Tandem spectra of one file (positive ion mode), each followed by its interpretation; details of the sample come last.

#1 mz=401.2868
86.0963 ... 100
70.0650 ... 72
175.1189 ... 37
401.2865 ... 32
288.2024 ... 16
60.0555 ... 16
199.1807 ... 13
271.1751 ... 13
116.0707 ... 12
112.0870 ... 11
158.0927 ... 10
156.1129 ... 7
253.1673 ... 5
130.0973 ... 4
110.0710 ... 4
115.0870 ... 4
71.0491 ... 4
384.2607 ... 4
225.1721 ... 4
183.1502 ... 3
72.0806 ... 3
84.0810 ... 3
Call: [M+H]+ of C18H36N6O4: isoleucylleucylarginine, CCC(C)C(N)C(=O)NC(CC(C)C)C(=O)NC(CCCN=C(N)N)C(=O)O, or an isomer much like it. Likely class: Polypeptides. Estimated probability 0.93. Eluted at 7.7 min. CE 50.
Peak assignments: m/z 70.0650 C4H8N+; m/z 86.0963 C5H12N+; m/z 110.0710 C5H8N3+; m/z 112.0870 C5H10N3+; m/z 115.0870 C5H11N2O+; m/z 116.0707 C5H10NO2+; m/z 130.0973 C5H12N3O+; m/z 156.1129 C7H14N3O+; m/z 158.0927 C6H12N3O2+; m/z 175.1189 C6H15N4O2+; m/z 199.1807 C11H23N2O+; m/z 288.2024 C12H26N5O3+; m/z 401.2865 C18H37N6O4+ (precursor)

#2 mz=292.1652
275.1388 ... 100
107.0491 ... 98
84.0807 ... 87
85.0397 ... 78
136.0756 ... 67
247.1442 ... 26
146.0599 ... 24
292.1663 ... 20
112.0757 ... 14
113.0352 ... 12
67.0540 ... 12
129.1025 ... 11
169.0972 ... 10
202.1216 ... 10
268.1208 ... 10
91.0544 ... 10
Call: Ion C15H22N3O3+, likely [M+H]+ of C15H21N3O3; structure open. Likely class: Carboxylic acids and derivatives. Estimated probability 0.97. Eluted at 7.6 min. CE 50.
Peak assignments: m/z 67.0540 C5H7+; m/z 84.0807 C5H10N+; m/z 85.0397 C3H5N2O+; m/z 91.0544 C7H7+; m/z 107.0491 C7H7O+; m/z 112.0757 C6H10NO+; m/z 113.0352 C4H5N2O2+; m/z 129.1025 C6H13N2O+; m/z 136.0756 C8H10NO+; m/z 146.0599 C9H8NO+; m/z 169.0972 C8H13N2O2+; m/z 202.1216 C13H16NO+; m/z 247.1442 C14H19N2O2+; m/z 275.1388 C15H19N2O3+; m/z 292.1663 C15H22N3O3+ (precursor)

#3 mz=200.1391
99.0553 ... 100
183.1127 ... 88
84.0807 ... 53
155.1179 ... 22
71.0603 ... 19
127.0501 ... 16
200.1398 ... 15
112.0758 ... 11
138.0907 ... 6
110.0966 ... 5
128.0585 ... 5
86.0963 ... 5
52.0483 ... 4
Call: The ion is C9H18N3O2+. Likely class: Carboxylic acids and derivatives. Estimated probability 0.99. Eluted at 7.6 min. CE 50.
Peak assignments: m/z 71.0603 C3H7N2+; m/z 84.0807 C5H10N+; m/z 86.0963 C5H12N+; m/z 99.0553 C4H7N2O+; m/z 110.0966 C7H12N+; m/z 112.0758 C6H10NO+; m/z 127.0501 C5H7N2O2+; m/z 138.0907 C8H12NO+; m/z 155.1179 C8H15N2O+; m/z 183.1127 C9H15N2O2+; m/z 200.1398 C9H18N3O2+ (precursor)
Structure candidates for C9H17N3O2 [M+H]+, most likely first: 3-(4-aminobutyl)-6-methylpiperazine-2,5-dione, CC1NC(=O)C(CCCCN)NC1=O, p=27%; not listed, p=73%

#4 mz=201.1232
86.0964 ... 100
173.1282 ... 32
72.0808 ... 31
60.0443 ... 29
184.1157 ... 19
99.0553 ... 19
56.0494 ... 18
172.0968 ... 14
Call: The ion is C9H17N2O3+. Estimated probability 1.00. Eluted at 7.6 min. CE 50.
Peak assignments: m/z 56.0494 C3H6N+; m/z 60.0443 C2H6NO+; m/z 72.0808 C4H10N+; m/z 86.0964 C5H12N+; m/z 99.0553 C4H7N2O+; m/z 172.0968 C8H14NO3+; m/z 173.1282 C8H17N2O2+
Structure candidates for C9H16N2O3 [M+H]+, most likely first: Cyclo-(Ile-Ser), CCC(C)C1NC(=O)C(CO)NC1=O, p=10%; CC(C)CC1N=C(O)C(CO)N=C1O, p=4%; not listed, p=86%

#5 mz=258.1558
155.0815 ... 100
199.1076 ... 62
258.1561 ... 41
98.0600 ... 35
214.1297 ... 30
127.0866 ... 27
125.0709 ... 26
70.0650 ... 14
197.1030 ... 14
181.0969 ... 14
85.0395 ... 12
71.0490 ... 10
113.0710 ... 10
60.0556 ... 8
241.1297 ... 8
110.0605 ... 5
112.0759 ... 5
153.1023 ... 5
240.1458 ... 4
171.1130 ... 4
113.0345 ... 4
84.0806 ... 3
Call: Ion C10H20N5O3+, likely [M+H]+ of C10H19N5O3; structure open. Estimated probability 0.98. Eluted at 7.6 min. CE 50.
Peak assignments: m/z 70.0650 C4H8N+; m/z 71.0490 C4H7O+; m/z 85.0395 C3H5N2O+; m/z 98.0600 C5H8NO+; m/z 110.0605 C6H8NO+; m/z 112.0759 C6H10NO+; m/z 113.0710 C5H9N2O+; m/z 125.0709 C6H9N2O+; m/z 127.0866 C6H11N2O+; m/z 153.1023 C8H13N2O+; m/z 155.0815 C7H11N2O2+; m/z 181.0969 C9H13N2O2+; m/z 197.1030 C8H13N4O2+; m/z 199.1076 C9H15N2O3+; m/z 214.1297 C8H16N5O2+; m/z 240.1458 C10H18N5O2+; m/z 241.1297 C10H17N4O3+; m/z 258.1561 C10H20N5O3+ (precursor)
Structure candidates for C10H19N5O3 [M+H]+, most likely first: CC(O)C1NC(=O)C(CCCNC(=N)N)NC1=O (in silico), p=22%; not listed, p=78%

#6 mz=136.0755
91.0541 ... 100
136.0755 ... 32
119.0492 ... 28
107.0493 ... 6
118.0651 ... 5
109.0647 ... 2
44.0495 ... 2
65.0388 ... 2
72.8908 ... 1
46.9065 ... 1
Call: The ion is C8H10NO+. May be an in-source fragment. Estimated probability 1.00. Eluted at 7.7 min. CE 50.
Peak assignments: m/z 91.0541 C7H7+; m/z 107.0493 C7H7O+; m/z 118.0651 C8H8N+; m/z 119.0492 C8H7O+; m/z 136.0755 C8H10NO+ (precursor)

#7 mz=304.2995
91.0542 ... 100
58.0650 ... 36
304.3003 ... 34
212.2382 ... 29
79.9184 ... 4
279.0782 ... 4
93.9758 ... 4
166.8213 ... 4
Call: [M]+ of C21H38N: Benzododecinium, CCCCCCCCCCCC[N+](C)(C)Cc1ccccc1, or an isomer much like it. Likely class: Benzene and substituted derivatives. Estimated probability 0.97. Eluted at 7.6 min. CE 50.
Peak assignments: m/z 58.0650 C3H8N+; m/z 91.0542 C7H7+; m/z 304.3003 C21H38N+ (precursor)
Structure candidates for C21H38N [M]+, most likely first: Benzododecinium, CCCCCCCCCCCC[N+](C)(C)Cc1ccccc1, p=97%; not listed, p=3%

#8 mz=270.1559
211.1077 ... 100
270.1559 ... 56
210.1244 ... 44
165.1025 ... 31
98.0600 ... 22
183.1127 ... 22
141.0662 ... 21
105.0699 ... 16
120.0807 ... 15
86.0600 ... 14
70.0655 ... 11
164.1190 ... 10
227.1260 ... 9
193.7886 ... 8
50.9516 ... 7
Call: Ion C11H20N5O3+, likely [M+H]+ of C11H19N5O3; structure open. Likely class: Carboxylic acids and derivatives. Estimated probability 0.96. Eluted at 7.7 min. CE 50.
Peak assignments: m/z 70.0655 C4H8N+; m/z 86.0600 C4H8NO+; m/z 98.0600 C5H8NO+; m/z 105.0699 C8H9+; m/z 120.0807 C8H10N+; m/z 141.0662 C6H9N2O2+; m/z 164.1190 C9H14N3+; m/z 165.1025 C9H13N2O+; m/z 183.1127 C9H15N2O2+; m/z 210.1244 C10H16N3O2+; m/z 211.1077 C10H15N2O3+; m/z 270.1559 C11H20N5O3+ (precursor)
Structure candidates for C11H19N5O3 [M+H]+, most likely first: N=C(N)NCCCC1NC(=O)C2CC(O)CN2C1=O (in silico), p=20%; not listed, p=80%

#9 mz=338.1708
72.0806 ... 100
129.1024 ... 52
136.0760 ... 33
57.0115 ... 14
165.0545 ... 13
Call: The ion is C16H24N3O5+. Estimated probability 1.00. Eluted at 7.7 min. CE 50.
Peak assignments: m/z 72.0806 C4H10N+; m/z 129.1024 C6H13N2O+; m/z 136.0760 C8H10NO+; m/z 165.0545 C9H9O3+

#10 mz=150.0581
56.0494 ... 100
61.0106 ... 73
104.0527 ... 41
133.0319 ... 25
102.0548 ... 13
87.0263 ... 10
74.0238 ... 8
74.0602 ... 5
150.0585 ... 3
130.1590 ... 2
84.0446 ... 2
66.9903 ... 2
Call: Methionine, C5H11NO2S, [M+H]+, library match (level 2). SMILES CSCCC(N)C(=O)O. Eluted at 7.6 min. CE 50.
Peak assignments: m/z 56.0494 C3H6N+; m/z 61.0106 C2H5S+; m/z 74.0238 C2H4NO2+; m/z 74.0602 C3H8NO+; m/z 84.0446 C4H6NO+; m/z 87.0263 C4H7S+; m/z 102.0548 C4H8NO2+; m/z 104.0527 C4H10NS+; m/z 133.0319 C5H9O2S+; m/z 150.0585 C5H12NO2S+ (precursor)

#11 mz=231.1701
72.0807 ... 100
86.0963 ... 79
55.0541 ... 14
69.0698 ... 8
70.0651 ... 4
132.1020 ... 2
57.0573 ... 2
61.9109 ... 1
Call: Level 2: ValylIsoleucine | C11H22N2O3 | [M+H]+ | CCC(C)C(NC(=O)C(N)C(C)C)C(=O)O Isomers are not excluded. Eluted at 7.7 min. CE 50.
Peak assignments: m/z 55.0541 C4H7+; m/z 70.0651 C4H8N+; m/z 72.0807 C4H10N+; m/z 86.0963 C5H12N+; m/z 132.1020 C6H14NO2+

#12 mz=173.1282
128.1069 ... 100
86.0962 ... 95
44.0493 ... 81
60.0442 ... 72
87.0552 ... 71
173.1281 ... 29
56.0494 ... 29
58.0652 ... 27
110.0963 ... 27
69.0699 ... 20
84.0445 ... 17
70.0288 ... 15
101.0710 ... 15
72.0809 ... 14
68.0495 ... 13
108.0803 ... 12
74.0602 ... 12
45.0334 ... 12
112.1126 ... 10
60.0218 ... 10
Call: The ion is C8H17N2O2+. Estimated probability 0.95. Eluted at 7.6 min. CE 50.
Peak assignments: m/z 44.0493 C2H6N+; m/z 45.0334 C2H5O+; m/z 56.0494 C3H6N+; m/z 58.0652 C3H8N+; m/z 60.0442 C2H6NO+; m/z 68.0495 C4H6N+; m/z 69.0699 C5H9+; m/z 70.0288 C3H4NO+; m/z 72.0809 C4H10N+; m/z 74.0602 C3H8NO+; m/z 84.0445 C4H6NO+; m/z 86.0962 C5H12N+; m/z 87.0552 C3H7N2O+; m/z 101.0710 C4H9N2O+; m/z 108.0803 C7H10N+; m/z 110.0963 C7H12N+; m/z 112.1126 C7H14N+; m/z 128.1069 C7H14NO+; m/z 173.1281 C8H17N2O2+ (precursor)

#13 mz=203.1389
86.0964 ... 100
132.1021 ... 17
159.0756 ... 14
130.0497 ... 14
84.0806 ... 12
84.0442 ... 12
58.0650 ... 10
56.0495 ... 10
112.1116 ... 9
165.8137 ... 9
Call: The ion is C9H19N2O3+. Likely class: Carboxylic acids and derivatives. Estimated probability 1.00. Eluted at 7.7 min. CE 50.
Peak assignments: m/z 56.0495 C3H6N+; m/z 58.0650 C3H8N+; m/z 84.0442 C4H6NO+; m/z 84.0806 C5H10N+; m/z 86.0964 C5H12N+; m/z 112.1116 C7H14N+; m/z 130.0497 C5H8NO3+; m/z 132.1021 C6H14NO2+; m/z 159.0756 C6H11N2O3+

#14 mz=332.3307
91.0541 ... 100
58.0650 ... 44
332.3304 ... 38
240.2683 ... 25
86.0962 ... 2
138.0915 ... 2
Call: The ion is C23H42N+. Likely class: Benzene and substituted derivatives. Estimated probability 1.00. Eluted at 7.6 min. CE 50.
Peak assignments: m/z 58.0650 C3H8N+; m/z 91.0541 C7H7+; m/z 240.2683 C16H34N+; m/z 332.3304 C23H42N+ (precursor)

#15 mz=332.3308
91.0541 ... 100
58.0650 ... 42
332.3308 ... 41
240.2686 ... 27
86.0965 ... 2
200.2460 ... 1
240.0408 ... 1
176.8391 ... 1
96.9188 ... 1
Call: The ion is C23H42N+. Likely class: Benzene and substituted derivatives. Estimated probability 1.00. Eluted at 7.7 min. CE 50.
Peak assignments: m/z 58.0650 C3H8N+; m/z 91.0541 C7H7+; m/z 240.2686 C16H34N+; m/z 332.3308 C23H42N+ (precursor)

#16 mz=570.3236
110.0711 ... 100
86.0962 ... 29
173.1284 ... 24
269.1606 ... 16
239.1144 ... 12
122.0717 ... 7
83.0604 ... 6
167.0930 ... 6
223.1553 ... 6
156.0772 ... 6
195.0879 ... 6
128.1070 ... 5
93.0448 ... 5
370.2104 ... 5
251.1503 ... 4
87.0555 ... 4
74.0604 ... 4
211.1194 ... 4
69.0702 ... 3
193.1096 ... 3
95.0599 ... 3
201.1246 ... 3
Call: Ion C25H44N7O8+, likely [M+H]+ of C25H43N7O8; structure open. Likely class: Carboxylic acids and derivatives. Estimated probability 1.00. Eluted at 7.6 min. CE 50.
Peak assignments: m/z 83.0604 C4H7N2+; m/z 86.0962 C5H12N+; m/z 87.0555 C3H7N2O+; m/z 93.0448 C5H5N2+; m/z 110.0711 C5H8N3+; m/z 122.0717 C6H8N3+; m/z 128.1070 C7H14NO+; m/z 156.0772 C6H10N3O2+; m/z 167.0930 C7H11N4O+; m/z 173.1284 C8H17N2O2+; m/z 195.0879 C8H11N4O2+; m/z 223.1553 C11H19N4O+; m/z 239.1144 C10H15N4O3+; m/z 251.1503 C12H19N4O2+; m/z 269.1606 C12H21N4O3+

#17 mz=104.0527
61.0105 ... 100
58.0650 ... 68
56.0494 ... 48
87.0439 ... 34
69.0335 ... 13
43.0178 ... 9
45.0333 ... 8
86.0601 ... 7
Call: The ion is C4H10NS+. May be an in-source fragment. Estimated probability 1.00. Eluted at 7.7 min. CE 50.
Peak assignments: m/z 56.0494 C3H6N+; m/z 58.0650 C3H8N+; m/z 61.0105 C2H5S+

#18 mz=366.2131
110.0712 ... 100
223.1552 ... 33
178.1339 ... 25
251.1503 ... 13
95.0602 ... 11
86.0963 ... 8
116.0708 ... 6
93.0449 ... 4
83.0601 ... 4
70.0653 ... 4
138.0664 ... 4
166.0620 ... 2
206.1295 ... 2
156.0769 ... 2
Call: Ion C17H28N5O4+, likely [M+H]+ of C17H27N5O4; structure open. Likely class: Carboxylic acids and derivatives. Estimated probability 0.99. Eluted at 7.6 min. CE 50.
Peak assignments: m/z 70.0653 C4H8N+; m/z 83.0601 C4H7N2+; m/z 86.0963 C5H12N+; m/z 93.0449 C5H5N2+; m/z 95.0602 C5H7N2+; m/z 110.0712 C5H8N3+; m/z 116.0708 C5H10NO2+; m/z 178.1339 C10H16N3+; m/z 223.1552 C11H19N4O+; m/z 251.1503 C12H19N4O2+
Structure candidates for C17H27N5O4 [M+H]+, most likely first: CC(C)CC(NC(=O)C(N)Cc1cnc[nH]1)C(=O)N1CCCC1C(=O)O, p=44%; CCC(C)C(NC(=O)C(N)Cc1cnc[nH]1)C(=O)N1CCCC1C(=O)O, p=16%; not listed, p=40%

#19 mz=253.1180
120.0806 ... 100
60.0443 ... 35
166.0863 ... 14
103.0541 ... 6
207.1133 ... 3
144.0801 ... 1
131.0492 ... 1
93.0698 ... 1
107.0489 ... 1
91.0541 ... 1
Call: C12H16N2O4, [M+H]+: Ser-phe or an isomer (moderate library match). NC(CO)C(=O)NC(Cc1ccccc1)C(=O)O. Class: Organic acids and derivatives / Carboxylic acids and derivatives. Eluted at 7.6 min. CE 50.
Peak assignments: m/z 60.0443 C2H6NO+; m/z 120.0806 C8H10N+; m/z 131.0492 C9H7O+; m/z 144.0801 C10H10N+; m/z 166.0863 C9H12NO2+; m/z 207.1133 C11H15N2O2+

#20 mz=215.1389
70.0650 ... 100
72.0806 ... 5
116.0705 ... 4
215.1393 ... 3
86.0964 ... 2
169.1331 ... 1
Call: H-Pro-Val-OH, C10H18N2O3, [M+H]+, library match (level 2). SMILES CC(C)C(NC(=O)C1CCCN1)C(=O)O. Eluted at 7.7 min. CE 50.
Peak assignments: m/z 70.0650 C4H8N+ pyrrolinium (proline/pyrrolidine immonium); m/z 72.0806 C4H10N+ valine immonium; m/z 86.0964 C5H12N+; m/z 116.0705 C5H10NO2+ (*NC(C(=O)O)C(C)C); m/z 169.1331 C9H17N2O+; m/z 215.1393 C10H19N2O3+ (precursor)

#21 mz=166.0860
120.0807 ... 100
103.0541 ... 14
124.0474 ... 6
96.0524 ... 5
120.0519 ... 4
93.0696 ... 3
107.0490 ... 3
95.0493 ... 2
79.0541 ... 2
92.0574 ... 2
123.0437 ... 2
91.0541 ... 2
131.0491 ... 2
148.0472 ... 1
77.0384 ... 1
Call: Putatively Phenylalanine (C9H11NO2, [M+H]+): NC(Cc1ccccc1)C(=O)O. Eluted at 7.6 min. CE 50.
Peak assignments: m/z 79.0541 C6H7+; m/z 91.0541 C7H7+; m/z 93.0696 C7H9+; m/z 103.0541 C8H7+; m/z 107.0490 C7H7O+; m/z 120.0807 C8H10N+; m/z 131.0491 C9H7O+

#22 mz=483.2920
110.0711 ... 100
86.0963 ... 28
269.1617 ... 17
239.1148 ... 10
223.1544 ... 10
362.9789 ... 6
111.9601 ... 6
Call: Ion C22H39N6O6+, likely [M+H]+ of C22H38N6O6; structure open. Likely class: Polypeptides. Estimated probability 0.95. Eluted at 7.7 min. CE 50.
Peak assignments: m/z 86.0963 C5H12N+; m/z 110.0711 C5H8N3+; m/z 239.1148 C12H17NO4+•; m/z 269.1617 C14H23NO4+•

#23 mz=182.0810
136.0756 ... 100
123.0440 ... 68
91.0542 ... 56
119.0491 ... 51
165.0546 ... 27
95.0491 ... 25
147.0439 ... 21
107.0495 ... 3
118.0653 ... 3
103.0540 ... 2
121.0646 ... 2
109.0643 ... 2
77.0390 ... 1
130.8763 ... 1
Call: Level 2: Tyrosine | C9H11NO3 | [M+H]+ | NC(Cc1ccc(O)cc1)C(=O)O. Class: Organic acids and derivatives / Carboxylic acids and derivatives. Eluted at 7.7 min. CE 50.
Peak assignments: m/z 91.0542 C7H7+; m/z 95.0491 C6H7O+; m/z 103.0540 C8H7+; m/z 107.0495 C7H7O+; m/z 109.0643 C7H9O+; m/z 118.0653 C8H8N+; m/z 119.0491 C8H7O+; m/z 121.0646 C8H9O+; m/z 123.0440 C7H7O2+; m/z 136.0756 C8H10NO+; m/z 147.0439 C9H7O2+; m/z 165.0546 C9H9O3+

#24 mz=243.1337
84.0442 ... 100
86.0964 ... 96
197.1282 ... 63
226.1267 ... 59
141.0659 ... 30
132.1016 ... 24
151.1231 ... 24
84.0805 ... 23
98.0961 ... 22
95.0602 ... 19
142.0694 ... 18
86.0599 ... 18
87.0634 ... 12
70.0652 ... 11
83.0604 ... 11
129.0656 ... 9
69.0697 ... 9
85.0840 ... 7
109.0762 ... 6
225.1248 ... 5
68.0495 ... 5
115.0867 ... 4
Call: The ion is C11H19N2O4+. Likely class: Carboxylic acids and derivatives. Estimated probability 1.00. Eluted at 7.7 min. CE 50.
Peak assignments: m/z 68.0495 C4H6N+; m/z 69.0697 C5H9+; m/z 70.0652 C4H8N+; m/z 83.0604 C4H7N2+; m/z 84.0442 C4H6NO+; m/z 84.0805 C5H10N+; m/z 86.0599 C4H8NO+; m/z 86.0964 C5H12N+; m/z 95.0602 C5H7N2+; m/z 98.0961 C6H12N+; m/z 109.0762 C6H9N2+; m/z 115.0867 C5H11N2O+; m/z 129.0656 C5H9N2O2+; m/z 132.1016 C6H14NO2+; m/z 141.0659 C6H9N2O2+; m/z 151.1231 C9H15N2+; m/z 197.1282 C10H17N2O2+

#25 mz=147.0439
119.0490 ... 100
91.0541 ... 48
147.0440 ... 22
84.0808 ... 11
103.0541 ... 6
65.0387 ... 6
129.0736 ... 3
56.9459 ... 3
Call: Formula only (level 4): ion C9H7O2+; adduct uncertain. May be an in-source fragment of scan 23. Eluted at 7.6 min. CE 50.
Peak assignments: m/z 65.0387 C5H5+; m/z 91.0541 C7H7+; m/z 103.0541 C8H7+; m/z 119.0490 C8H7O+; m/z 147.0440 C9H7O2+ (precursor)

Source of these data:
Mass spectrometer: Thermo Orbitrap Exploris 240
Run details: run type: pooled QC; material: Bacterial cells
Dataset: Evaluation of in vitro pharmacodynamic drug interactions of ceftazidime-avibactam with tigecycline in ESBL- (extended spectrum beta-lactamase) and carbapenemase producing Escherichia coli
